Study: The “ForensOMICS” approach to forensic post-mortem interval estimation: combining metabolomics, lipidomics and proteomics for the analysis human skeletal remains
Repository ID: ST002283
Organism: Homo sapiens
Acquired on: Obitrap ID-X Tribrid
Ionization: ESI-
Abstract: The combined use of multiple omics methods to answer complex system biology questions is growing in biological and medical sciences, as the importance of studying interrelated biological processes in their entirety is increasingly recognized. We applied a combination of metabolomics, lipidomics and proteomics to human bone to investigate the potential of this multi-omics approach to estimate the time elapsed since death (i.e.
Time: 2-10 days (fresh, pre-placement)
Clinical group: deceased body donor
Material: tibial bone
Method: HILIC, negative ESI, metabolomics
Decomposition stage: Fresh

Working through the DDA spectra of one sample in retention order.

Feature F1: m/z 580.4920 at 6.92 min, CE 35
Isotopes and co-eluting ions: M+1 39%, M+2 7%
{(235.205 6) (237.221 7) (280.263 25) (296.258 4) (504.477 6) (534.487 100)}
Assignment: Composition C35H66NO5-; not identified further.
Peak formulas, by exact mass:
- 235.205: C16H27O-
- 237.221: C16H29O-
- 280.263: C18H34NO-
- 296.258: C18H34NO2-
- 504.477: C33H62NO2- (C2H4O3 lost)
- 534.487: C34H64NO3- (CH2O2 lost)

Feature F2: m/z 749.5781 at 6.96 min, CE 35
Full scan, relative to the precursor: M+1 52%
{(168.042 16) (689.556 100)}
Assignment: Level 3: SM 34:0;O2 | C39H81N2O6P | [M+HCOO]-. Only the total of carbons and double bonds is known.
Peak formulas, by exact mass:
- 168.042: C4H11NO4P-
- 689.556: C38H78N2O6P- (C2H4O2 lost)

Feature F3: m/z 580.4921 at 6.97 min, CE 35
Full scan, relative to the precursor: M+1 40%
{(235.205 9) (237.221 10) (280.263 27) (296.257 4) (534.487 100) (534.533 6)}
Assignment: Composition C35H66NO5-; not identified further.
Peak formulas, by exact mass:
- 235.205: C16H27O-
- 237.221: C16H29O-
- 280.263: C18H34NO-
- 296.257: C18H34NO2-
- 534.487: C34H64NO3- (CH2O2 lost)

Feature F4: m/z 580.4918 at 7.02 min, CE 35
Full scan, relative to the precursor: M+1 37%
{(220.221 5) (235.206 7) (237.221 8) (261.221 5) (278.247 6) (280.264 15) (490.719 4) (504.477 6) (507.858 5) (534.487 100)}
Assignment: Composition C35H66NO5-; not identified further. Class: Fatty Acyls.
Peak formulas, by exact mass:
- 235.206: C16H27O-
- 237.221: C16H29O-
- 261.221: C18H29O-
- 278.247: C18H32NO-
- 280.264: C18H34NO-
- 504.477: C33H62NO2- (C2H4O3 lost)
- 534.487: C34H64NO3- (CH2O2 lost)

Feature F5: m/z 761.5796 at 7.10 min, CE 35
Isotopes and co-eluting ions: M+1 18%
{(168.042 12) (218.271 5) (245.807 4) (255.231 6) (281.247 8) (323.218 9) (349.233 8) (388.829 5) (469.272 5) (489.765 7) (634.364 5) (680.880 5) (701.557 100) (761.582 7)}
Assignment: sphingomyelin; SM 35:1;O2; C40H81N2O6P; [M+HCOO]-.
Peak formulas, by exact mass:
- 168.042: C4H11NO4P-
- 255.231: C16H31O2-
- 281.247: C18H33O2-
- 701.557: C39H78N2O6P- (C2H4O2 lost)
- 761.582: C41H82N2O8P- precursor

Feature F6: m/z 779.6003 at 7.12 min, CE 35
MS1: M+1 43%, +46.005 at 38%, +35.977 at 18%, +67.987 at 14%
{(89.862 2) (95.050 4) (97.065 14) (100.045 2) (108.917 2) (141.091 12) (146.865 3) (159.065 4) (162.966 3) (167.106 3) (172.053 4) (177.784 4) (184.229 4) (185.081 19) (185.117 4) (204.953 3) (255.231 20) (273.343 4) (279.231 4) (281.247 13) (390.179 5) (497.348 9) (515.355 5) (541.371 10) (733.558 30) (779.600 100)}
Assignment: Composition C46H83O9-; not identified further.
Peak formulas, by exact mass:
- 95.050: C6H7O-
- 97.065: C6H9O-
- 141.091: C8H13O2-
- 159.065: C7H11O4-
- 167.106: C10H15O2-
- 185.081: C9H13O4-
- 185.117: C10H17O3-
- 255.231: C16H31O2-
- 279.231: C18H31O2-
- 281.247: C18H33O2-
- 497.348: C28H49O7-
- 515.355: C28H51O8-
- 541.371: C30H53O8-
- 733.558: C44H77O8- (C2H6O lost)
- 779.600: C46H83O9- precursor

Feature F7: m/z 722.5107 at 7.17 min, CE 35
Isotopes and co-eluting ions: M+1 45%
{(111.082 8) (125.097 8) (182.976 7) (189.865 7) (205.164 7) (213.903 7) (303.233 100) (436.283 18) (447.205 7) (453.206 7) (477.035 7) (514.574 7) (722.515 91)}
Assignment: Likely formula C41H74NO7P ([M-H]-, ion C41H73NO7P-). Class: Glycerophospholipids.
Peak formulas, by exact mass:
- 111.082: C7H11O-
- 125.097: C8H13O-
- 303.233: C20H31O2-
- 436.283: C21H43NO6P-
- 453.206: C23H34O7P-
- 722.515: C41H73NO7P- precursor

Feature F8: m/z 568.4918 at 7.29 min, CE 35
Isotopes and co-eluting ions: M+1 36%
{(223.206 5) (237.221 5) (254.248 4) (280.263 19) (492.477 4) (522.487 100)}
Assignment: Composition C34H66NO5-; not identified further. Class: Sphingolipids.
Peak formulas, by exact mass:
- 223.206: C15H27O-
- 237.221: C16H29O-
- 254.248: C16H32NO-
- 280.263: C18H34NO-
- 492.477: C32H62NO2- (C2H4O3 lost)
- 522.487: C33H64NO3- (CH2O2 lost)

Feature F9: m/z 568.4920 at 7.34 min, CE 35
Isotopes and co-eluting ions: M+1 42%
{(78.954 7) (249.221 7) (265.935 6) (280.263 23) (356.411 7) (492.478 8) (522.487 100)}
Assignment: Composition C34H66NO5-; not identified further. Class: Sphingolipids.
Peak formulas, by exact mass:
- 249.221: C17H29O-
- 280.263: C18H34NO-
- 492.478: C32H62NO2- (C2H4O3 lost)
- 522.487: C33H64NO3- (CH2O2 lost)

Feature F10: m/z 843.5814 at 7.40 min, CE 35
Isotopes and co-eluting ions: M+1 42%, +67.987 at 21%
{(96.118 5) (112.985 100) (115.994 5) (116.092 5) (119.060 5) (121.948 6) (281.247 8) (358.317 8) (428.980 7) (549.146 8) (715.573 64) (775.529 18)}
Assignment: Composition C43H85N2NaO10P-; not identified further. This ion alone may not settle the call.
Peak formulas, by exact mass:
- 112.985: C2H2NaO4-

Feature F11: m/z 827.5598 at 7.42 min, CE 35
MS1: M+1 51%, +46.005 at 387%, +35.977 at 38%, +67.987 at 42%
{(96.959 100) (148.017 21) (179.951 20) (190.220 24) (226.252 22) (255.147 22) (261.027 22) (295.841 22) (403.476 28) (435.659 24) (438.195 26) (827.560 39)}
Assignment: Not annotated.

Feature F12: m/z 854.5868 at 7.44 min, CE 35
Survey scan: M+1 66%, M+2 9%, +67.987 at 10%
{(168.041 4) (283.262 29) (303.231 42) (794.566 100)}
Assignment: PC 18:0_20:4, C46H84NO8P, [M+HCOO]-; phosphatidylcholine by its class-specific fragments.
Peak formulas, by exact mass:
- 168.041: C4H11NO4P-
- 283.262: C18H35O2-
- 303.231: C20H31O2-
- 794.566: C45H81NO8P- (C2H4O2 lost)

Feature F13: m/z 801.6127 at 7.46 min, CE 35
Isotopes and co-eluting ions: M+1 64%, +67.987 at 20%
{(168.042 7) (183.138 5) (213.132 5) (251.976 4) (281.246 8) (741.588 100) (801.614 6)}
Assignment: sphingomyelin; SM 38:2;O2; C43H85N2O6P; [M+HCOO]-. Sum composition; the individual chains are not resolved.
Peak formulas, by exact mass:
- 168.042: C4H11NO4P-
- 183.138: C11H19O2-
- 281.246: C18H33O2-
- 741.588: C42H82N2O6P- (C2H4O2 lost)
- 801.614: C44H86N2O8P- precursor

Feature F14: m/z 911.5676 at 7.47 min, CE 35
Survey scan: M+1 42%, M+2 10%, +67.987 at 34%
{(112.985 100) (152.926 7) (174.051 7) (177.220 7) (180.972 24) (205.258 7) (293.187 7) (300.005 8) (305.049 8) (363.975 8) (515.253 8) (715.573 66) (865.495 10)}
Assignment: Unassigned.

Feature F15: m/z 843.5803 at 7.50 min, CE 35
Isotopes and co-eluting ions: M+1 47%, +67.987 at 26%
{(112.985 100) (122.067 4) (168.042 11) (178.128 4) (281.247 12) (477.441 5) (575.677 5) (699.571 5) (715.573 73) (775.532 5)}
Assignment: Composition C43H85N2NaO10P-; not identified further. This ion alone may not settle the call.
Peak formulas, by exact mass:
- 112.985: C2H2NaO4-

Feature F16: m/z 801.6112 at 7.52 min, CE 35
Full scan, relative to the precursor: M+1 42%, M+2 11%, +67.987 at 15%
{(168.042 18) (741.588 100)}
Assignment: Level 3: SM 38:2;O2 | C43H85N2O6P | [M+HCOO]-. Only the total of carbons and double bonds is known.
Peak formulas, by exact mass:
- 168.042: C4H11NO4P-
- 741.588: C42H82N2O6P- (C2H4O2 lost)

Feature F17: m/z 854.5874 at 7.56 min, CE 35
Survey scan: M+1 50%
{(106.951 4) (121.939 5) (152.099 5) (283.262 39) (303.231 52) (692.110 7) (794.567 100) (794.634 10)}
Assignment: Lipid: PC 18:0_20:4 (C46H84NO8P, [M+HCOO]-).
Peak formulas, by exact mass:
- 283.262: C18H35O2-
- 303.231: C20H31O2-
- 794.567: C45H81NO8P- (C2H4O2 lost)

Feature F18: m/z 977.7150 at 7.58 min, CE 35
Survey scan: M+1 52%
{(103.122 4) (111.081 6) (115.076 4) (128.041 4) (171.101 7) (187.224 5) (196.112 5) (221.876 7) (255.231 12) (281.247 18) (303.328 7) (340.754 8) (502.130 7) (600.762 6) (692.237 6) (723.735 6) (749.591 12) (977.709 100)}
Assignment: Not annotated.

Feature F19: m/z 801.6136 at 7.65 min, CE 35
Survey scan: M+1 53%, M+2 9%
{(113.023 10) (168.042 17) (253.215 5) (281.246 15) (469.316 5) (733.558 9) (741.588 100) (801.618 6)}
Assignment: Lipid: SM 38:2;O2 (C43H85N2O6P, [M+HCOO]-). Sum composition; the individual chains are not resolved.
Peak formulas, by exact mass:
- 113.023: C5H5O3-
- 168.042: C4H11NO4P-
- 253.215: C16H29O2-
- 281.246: C18H33O2-
- 741.588: C42H82N2O6P- (C2H4O2 lost)
- 801.618: C44H86N2O8P- precursor

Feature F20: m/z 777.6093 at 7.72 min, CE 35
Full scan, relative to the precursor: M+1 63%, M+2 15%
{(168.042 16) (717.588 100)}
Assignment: Lipid SM 36:0;O2 (C41H85N2O6P, [M+HCOO]-); chains and positions are not fixed.
Peak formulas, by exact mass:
- 168.042: C4H11NO4P-
- 717.588: C40H82N2O6P- (C2H4O2 lost)
